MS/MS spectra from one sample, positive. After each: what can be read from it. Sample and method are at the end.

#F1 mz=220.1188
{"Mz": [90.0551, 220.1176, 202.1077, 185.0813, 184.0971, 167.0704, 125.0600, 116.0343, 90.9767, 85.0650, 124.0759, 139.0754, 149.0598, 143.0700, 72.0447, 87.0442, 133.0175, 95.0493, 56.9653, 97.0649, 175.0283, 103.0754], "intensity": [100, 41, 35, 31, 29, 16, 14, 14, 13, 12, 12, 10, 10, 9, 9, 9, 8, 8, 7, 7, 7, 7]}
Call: Composition C9H18NO5+; not identified further. Elutes at 0.6 min.
Fragment ions: 72.0447: C3H6NO+; 85.0650: C5H9O+; 87.0442: C4H7O2+; 90.0551: C3H8NO2+; 95.0493: C6H7O+; 97.0649: C6H9O+; 103.0754: C5H11O2+; 116.0343: C4H6NO3+; 124.0759: C7H10NO+ loss of C2H8O4; 125.0600: C7H9O2+ loss of C2H9NO3; 139.0754: C8H11O2+ loss of CH7NO3; 143.0700: C7H11O3+ loss of C2H7NO2; 149.0598: C9H9O2+ loss of H9NO3; 167.0704: C9H11O3+ loss of 2 H2O + NH3; 184.0971: C9H14NO3+ loss of 2 H2O; 185.0813: C9H13O4+ loss of H2O + NH3; 202.1077: C9H16NO4+ loss of H2O; 220.1176: C9H18NO5+ (precursor)

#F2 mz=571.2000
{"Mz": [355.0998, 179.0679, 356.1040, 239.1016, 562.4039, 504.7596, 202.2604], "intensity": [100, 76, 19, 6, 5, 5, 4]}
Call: No annotation. Elutes at 0.7 min.

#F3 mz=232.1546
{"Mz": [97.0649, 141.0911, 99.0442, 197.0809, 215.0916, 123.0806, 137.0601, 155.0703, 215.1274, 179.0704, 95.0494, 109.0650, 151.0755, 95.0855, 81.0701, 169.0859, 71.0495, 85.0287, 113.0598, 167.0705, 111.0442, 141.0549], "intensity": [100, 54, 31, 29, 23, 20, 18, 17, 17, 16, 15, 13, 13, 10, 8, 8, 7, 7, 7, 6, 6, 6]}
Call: Ion C11H22NO4+, likely [M+NH4]+ of C11H18O4; structure open. Elutes at 0.8 min.
Fragment ions: 71.0495: C4H7O+; 81.0701: C6H9+; 85.0287: C4H5O2+; 95.0494: C6H7O+; 95.0855: C7H11+; 97.0649: C6H9O+; 99.0442: C5H7O2+; 109.0650: C7H9O+; 111.0442: C6H7O2+; 113.0598: C6H9O2+; 123.0806: C8H11O+; 137.0601: C8H9O2+ loss of C3H13NO2; 141.0911: C8H13O2+ loss of C3H9NO2; 151.0755: C9H11O2+ loss of C2H11NO2; 155.0703: C8H11O3+ loss of C3H11NO; 169.0859: C9H13O3+ loss of C2H9NO; 215.1274: C11H19O4+ loss of NH3

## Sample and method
Organism or sample type: Homo sapiens
Mass spectrometer: Q Exactive
This injection: extract: ethanol-water (9:1); time: day 4; material: feces; method: C18 reverse phase, positive ESI, Q Exactive
